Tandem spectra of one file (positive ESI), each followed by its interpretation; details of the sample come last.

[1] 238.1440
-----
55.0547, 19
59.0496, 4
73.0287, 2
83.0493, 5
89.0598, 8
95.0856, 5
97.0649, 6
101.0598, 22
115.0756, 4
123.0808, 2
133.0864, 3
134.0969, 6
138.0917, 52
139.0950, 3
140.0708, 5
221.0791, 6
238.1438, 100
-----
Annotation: Composition C13H20NO3+; not identified further. Retention 1.2 min.

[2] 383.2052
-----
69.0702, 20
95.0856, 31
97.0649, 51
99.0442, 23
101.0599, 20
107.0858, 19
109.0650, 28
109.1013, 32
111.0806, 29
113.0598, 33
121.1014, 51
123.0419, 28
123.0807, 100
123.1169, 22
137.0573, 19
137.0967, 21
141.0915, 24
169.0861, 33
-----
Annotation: C18H32NaO7+; most likely C18H32O7 as [M+Na]+. No structure assigned. Another ion of the same compound would help confirm this. Retention 4.5 min.

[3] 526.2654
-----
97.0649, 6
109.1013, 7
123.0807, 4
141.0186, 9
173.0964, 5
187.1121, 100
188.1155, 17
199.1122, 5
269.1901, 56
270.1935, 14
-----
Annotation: Unknown. Retention 3.5 min.

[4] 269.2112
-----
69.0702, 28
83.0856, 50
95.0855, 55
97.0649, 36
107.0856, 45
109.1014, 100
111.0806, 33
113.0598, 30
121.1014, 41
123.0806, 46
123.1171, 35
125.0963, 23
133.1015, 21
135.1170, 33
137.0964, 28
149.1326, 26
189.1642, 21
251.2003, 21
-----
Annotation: Composition C16H29O3+; not identified further. Retention 4.3 min.

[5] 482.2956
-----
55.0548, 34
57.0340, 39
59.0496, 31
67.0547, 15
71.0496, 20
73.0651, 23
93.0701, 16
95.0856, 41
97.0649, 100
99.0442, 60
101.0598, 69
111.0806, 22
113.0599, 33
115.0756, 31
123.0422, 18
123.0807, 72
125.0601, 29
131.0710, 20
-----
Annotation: C22H44NO10+; most likely C22H40O10 as [M+NH4]+. No structure assigned. Retention 3.6 min.

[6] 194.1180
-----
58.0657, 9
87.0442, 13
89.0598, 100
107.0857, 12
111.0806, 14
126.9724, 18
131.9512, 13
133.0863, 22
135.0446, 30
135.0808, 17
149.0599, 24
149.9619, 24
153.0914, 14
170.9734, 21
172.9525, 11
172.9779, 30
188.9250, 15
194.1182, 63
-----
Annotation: Composition C11H16NO2+; not identified further. Retention 1.6 min.

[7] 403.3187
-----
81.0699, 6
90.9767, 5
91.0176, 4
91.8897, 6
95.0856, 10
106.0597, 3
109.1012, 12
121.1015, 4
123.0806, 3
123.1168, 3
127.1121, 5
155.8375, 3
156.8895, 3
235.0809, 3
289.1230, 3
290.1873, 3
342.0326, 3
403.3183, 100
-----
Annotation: C24H44NaO3+; most likely C24H44O3 as [M+Na]+. No structure assigned. Another ion of the same compound would help confirm this. Retention 6.7 min.

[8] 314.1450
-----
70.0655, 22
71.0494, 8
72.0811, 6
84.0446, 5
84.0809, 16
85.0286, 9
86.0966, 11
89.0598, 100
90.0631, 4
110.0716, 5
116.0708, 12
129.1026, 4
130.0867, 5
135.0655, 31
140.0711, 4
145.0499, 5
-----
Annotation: Composition C11H24NO9+; not identified further. Retention 0.4 min.

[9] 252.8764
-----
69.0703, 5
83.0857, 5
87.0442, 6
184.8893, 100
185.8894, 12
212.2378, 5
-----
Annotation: Unknown. Retention 6.6 min.

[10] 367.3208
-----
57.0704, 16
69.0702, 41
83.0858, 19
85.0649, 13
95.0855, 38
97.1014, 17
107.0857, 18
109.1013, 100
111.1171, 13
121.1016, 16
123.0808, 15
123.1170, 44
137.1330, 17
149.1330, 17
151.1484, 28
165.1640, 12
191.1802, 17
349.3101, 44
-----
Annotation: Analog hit: MG 18:1 | [M+H-H2O]+ | delta +28.0313 | +C2H4. That gives C23H43O3+. Treat the relationship as a lead only. Retention 6.3 min.

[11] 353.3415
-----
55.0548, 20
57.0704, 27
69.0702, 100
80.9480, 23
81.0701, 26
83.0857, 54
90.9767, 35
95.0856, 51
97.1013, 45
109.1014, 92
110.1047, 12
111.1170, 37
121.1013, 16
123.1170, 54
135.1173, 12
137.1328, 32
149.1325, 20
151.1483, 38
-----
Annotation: Composition C23H45O2+; not identified further. Retention 7.0 min.

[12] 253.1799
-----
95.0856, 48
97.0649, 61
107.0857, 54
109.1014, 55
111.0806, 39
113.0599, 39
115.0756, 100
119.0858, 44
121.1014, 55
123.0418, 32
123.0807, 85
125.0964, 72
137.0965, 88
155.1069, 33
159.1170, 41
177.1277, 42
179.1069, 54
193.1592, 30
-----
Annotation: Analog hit: Nootkatone | C=C(C)C1CCC2=CC(=O)CC(C)C2(C)C1 | [M+H]+ | delta +34.0055 | +H2O2. Likely C15H24O3, observed as [M+H]+. The link is tentative. Retention 3.6 min.

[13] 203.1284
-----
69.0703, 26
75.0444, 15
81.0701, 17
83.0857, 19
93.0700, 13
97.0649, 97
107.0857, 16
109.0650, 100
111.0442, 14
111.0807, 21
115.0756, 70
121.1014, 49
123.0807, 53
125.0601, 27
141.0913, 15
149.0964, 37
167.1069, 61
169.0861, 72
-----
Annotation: C10H19O4+; most likely C10H18O4 as [M+H]+. No structure assigned. Retention 2.0 min.

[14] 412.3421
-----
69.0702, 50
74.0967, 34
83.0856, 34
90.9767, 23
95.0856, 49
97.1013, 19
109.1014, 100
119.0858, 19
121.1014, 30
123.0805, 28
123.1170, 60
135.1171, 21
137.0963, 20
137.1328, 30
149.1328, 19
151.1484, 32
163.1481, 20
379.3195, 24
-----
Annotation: Composition C24H46NO4+; not identified further. Retention 6.1 min.

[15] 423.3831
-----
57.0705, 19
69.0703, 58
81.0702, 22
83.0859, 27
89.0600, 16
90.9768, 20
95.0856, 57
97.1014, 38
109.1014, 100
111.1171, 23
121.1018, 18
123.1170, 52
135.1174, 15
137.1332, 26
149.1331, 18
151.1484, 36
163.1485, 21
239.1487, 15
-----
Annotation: C27H51O3+; most likely C27H50O3 as [M+H]+. No structure assigned. Retention 7.2 min.

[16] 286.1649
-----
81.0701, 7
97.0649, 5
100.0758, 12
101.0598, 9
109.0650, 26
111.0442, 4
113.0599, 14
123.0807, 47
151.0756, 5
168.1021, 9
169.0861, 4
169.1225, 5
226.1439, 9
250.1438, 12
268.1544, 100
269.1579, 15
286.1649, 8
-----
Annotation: C14H24NO5+; most likely C14H23NO5 as [M+H]+. No structure assigned. Retention 2.7 min.

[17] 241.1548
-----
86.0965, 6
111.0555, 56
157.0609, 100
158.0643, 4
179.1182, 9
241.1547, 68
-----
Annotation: Composition C12H21N2O3+; not identified further. Retention 0.3 min.

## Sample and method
Species: Mus musculus
Acquired on: Q Exactive
Run details: material: feces; treatment: mono-colonized with Closhidium histolytica
Data set: Mono-Colonized GF Reporter Mice
